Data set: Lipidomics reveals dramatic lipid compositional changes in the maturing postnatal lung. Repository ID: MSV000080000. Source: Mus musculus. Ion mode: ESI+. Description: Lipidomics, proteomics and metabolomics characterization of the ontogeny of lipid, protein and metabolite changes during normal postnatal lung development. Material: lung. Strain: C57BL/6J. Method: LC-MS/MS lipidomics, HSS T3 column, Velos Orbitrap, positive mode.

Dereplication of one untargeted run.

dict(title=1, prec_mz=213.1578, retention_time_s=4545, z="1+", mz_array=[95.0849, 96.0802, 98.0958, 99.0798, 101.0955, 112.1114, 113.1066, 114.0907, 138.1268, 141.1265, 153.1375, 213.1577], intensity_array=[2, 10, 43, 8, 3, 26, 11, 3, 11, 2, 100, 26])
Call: Ion formula C11H21N2O2+; adduct and structure open. Estimated probability 0.99.
Peak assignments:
- 213.1577 = C11H21N2O2+ (precursor)
- 153.1375 = C9H17N2+ (C2H4O2 lost)
- 138.1268 = C9H16N+ (C2H5NO2 lost)
- 113.1066 = C6H13N2+ (C5H8O2 lost)
- 112.1114 = C7H14N+ (C4H7NO2 lost)
- 99.0798 = C6H11O+ (C5H10N2O lost)
- 98.0958 = C6H12N+ (C5H9NO2 lost)
- 96.0802 = C6H10N+ (C5H11NO2 lost)

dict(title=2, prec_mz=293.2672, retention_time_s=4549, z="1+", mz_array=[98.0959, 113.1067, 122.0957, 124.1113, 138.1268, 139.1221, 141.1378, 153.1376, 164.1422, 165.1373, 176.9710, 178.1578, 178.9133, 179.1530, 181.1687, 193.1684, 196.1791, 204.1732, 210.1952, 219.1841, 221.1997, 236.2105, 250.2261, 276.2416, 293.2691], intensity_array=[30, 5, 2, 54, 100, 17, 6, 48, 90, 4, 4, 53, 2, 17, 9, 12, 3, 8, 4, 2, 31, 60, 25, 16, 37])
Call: C17H33N4+; most likely C17H32N4 as [M+H]+. No structure assigned. Estimated probability 0.95.
Peak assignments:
- 293.2691 = C17H33N4+ (precursor)
- 276.2416 = C17H30N3+ (NH3 lost)
- 250.2261 = C15H28N3+ (C2H5N lost)
- 236.2105 = C14H26N3+ (C3H7N lost)
- 221.1997 = C14H25N2+ (C3H8N2 lost)
- 204.1732 = C14H22N+ (C3H11N3 lost)
- 193.1684 = C12H21N2+ (C5H12N2 lost)
- 181.1687 = C11H21N2+ (C6H12N2 lost)
- 179.1530 = C11H19N2+ (C6H14N2 lost)
- 178.1578 = C12H20N+ (C5H13N3 lost)
- 164.1422 = C11H18N+ (C6H15N3 lost)
- 153.1376 = C9H17N2+ (C8H16N2 lost)
- 141.1378 = C8H17N2+ (C9H16N2 lost)
- 139.1221 = C8H15N2+ (C9H18N2 lost)
- 138.1268 = C9H16N+ (C8H17N3 lost)
- 124.1113 = C8H14N+ (C9H19N3 lost)
- 113.1067 = C6H13N2+ (C11H20N2 lost)
- 98.0959 = C6H12N+ (C11H21N3 lost)

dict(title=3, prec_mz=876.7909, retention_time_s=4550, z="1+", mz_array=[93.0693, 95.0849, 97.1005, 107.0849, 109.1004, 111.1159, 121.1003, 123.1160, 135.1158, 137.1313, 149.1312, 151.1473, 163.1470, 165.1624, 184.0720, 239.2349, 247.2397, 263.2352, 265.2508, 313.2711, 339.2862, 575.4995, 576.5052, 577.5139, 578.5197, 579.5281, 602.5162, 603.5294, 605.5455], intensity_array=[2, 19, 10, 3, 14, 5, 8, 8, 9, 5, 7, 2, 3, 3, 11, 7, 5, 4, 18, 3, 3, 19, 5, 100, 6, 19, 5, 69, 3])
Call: [M+NH4]+ of TG 52:2, C55H102O6 (rule-based lipid annotation).
Peak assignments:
- 603.5294 = C39H71O4+
- 577.5139 = C37H69O4+
- 575.4995 = C37H67O4+
- 265.2508 = C18H33O+
- 247.2397 = C18H31+
- 239.2349 = C16H31O+
- 149.1312 = C11H17+
- 137.1313 = C10H17+
- 135.1158 = C10H15+
- 123.1160 = C9H15+
- 121.1003 = C9H13+
- 111.1159 = C8H15+
- 109.1004 = C8H13+
- 97.1005 = C7H13+
- 95.0849 = C7H11+

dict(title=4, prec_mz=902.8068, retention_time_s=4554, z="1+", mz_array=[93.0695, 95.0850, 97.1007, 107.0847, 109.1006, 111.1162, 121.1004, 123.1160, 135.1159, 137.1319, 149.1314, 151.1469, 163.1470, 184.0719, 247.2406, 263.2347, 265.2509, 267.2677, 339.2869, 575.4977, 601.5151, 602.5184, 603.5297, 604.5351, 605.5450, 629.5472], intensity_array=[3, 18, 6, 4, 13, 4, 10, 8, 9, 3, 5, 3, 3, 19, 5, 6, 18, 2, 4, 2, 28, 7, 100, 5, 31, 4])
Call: Lipid: TG 54:3 (C57H104O6, [M+NH4]+). Only the total of carbons and double bonds is known.
Peak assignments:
- 605.5450 = C39H73O4+
- 603.5297 = C39H71O4+
- 601.5151 = C39H69O4+
- 265.2509 = C18H33O+
- 263.2347 = C18H31O+
- 247.2406 = C18H31+
- 149.1314 = C11H17+
- 135.1159 = C10H15+
- 123.1160 = C9H15+
- 121.1004 = C9H13+
- 111.1162 = C8H15+
- 109.1006 = C8H13+
- 97.1007 = C7H13+
- 95.0850 = C7H11+

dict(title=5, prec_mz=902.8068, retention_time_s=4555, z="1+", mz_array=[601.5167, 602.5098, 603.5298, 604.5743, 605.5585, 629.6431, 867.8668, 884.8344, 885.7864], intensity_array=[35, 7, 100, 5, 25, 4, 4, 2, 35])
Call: Level 3: TG 54:3 | C57H104O6 | [M+NH4]+.
Peak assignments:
- 885.7864 = C57H105O6+ (NH3 lost)
- 603.5298 = C39H71O4+
- 602.5098 = C38H68NO4+
- 601.5167 = C39H69O4+
